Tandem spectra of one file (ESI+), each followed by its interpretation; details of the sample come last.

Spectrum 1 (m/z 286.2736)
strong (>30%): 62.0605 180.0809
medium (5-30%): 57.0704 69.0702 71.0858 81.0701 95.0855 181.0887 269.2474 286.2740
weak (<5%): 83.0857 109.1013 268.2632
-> [M+H]+ of NAE 15:0, C17H35NO2 (rule-based lipid annotation). RT 4.7 min.

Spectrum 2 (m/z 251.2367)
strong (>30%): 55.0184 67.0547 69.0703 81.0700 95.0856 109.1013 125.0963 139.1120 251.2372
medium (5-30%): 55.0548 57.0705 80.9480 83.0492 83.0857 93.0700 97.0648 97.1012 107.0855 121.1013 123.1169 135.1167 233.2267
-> The ion is C17H31O+. RT 4.7 min.

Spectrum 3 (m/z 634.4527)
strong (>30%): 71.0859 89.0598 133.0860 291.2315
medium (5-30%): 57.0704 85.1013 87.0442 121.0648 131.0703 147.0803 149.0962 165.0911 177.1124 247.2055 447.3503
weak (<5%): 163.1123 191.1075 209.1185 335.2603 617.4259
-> Level 2: Nonoxynol-9 | C33H60O10 | [M+NH4]+ | CCCCCCCCCc1ccc(OCCOCCOCCOCCOCCOCCOCCOCCOCCO)cc1. RT 4.7 min.

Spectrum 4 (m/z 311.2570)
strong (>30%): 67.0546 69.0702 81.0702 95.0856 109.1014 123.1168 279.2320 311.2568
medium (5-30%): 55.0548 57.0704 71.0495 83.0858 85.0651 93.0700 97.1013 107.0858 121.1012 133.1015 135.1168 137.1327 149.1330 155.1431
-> The ion is C19H35O3+. RT 4.7 min.

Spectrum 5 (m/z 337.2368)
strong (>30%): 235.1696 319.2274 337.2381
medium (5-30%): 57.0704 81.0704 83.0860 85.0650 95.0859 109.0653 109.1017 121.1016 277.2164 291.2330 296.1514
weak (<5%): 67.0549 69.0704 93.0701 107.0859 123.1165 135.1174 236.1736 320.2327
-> The ion is C20H33O4+. RT 4.7 min.

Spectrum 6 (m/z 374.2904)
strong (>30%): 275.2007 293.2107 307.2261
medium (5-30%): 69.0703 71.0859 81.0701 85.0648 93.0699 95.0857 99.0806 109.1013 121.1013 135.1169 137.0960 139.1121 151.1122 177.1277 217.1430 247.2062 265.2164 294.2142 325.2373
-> Fragment formulas: 325.2373 C19H33O4+, 307.2261 C19H31O3+, 293.2107 C18H29O3+, 275.2007 C18H27O2+. C20H40NO5+; most likely C20H36O5 as [M+NH4]+. No structure assigned. Likely class: Fatty Acyls. RT 4.8 min.

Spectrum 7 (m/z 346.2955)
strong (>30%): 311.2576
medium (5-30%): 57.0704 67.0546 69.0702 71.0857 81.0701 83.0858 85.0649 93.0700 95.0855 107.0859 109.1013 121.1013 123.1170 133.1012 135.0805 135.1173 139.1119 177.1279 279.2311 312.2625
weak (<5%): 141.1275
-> Fragments: 311.2576 C19H35O3+, 279.2311 C18H31O2+, 109.1013 C8H13+, 95.0855 C7H11+, 81.0701 C6H9+, 67.0546 C5H7+. C19H40NO4+; most likely C19H36O4 as [M+NH4]+. No structure assigned. RT 4.8 min.

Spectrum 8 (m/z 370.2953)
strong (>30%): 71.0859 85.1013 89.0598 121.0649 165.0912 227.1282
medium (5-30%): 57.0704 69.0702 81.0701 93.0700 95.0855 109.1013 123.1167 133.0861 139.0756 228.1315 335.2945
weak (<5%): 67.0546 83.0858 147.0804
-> C21H40NO4+; most likely C21H36O4 as [M+NH4]+. No structure assigned. RT 4.8 min.
Possible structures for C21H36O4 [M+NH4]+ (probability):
CCCCCCC(C)(C)c1ccc(OCCOCCOCCO)cc1, p=0.30
other, p=0.70

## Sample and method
Source given for the study: environmental samples
Mass spectrometer: Q Exactive
Preparation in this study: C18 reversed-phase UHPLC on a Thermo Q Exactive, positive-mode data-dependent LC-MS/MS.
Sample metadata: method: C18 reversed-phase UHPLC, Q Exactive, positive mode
Study: EMP 500 Metabolomics
Repository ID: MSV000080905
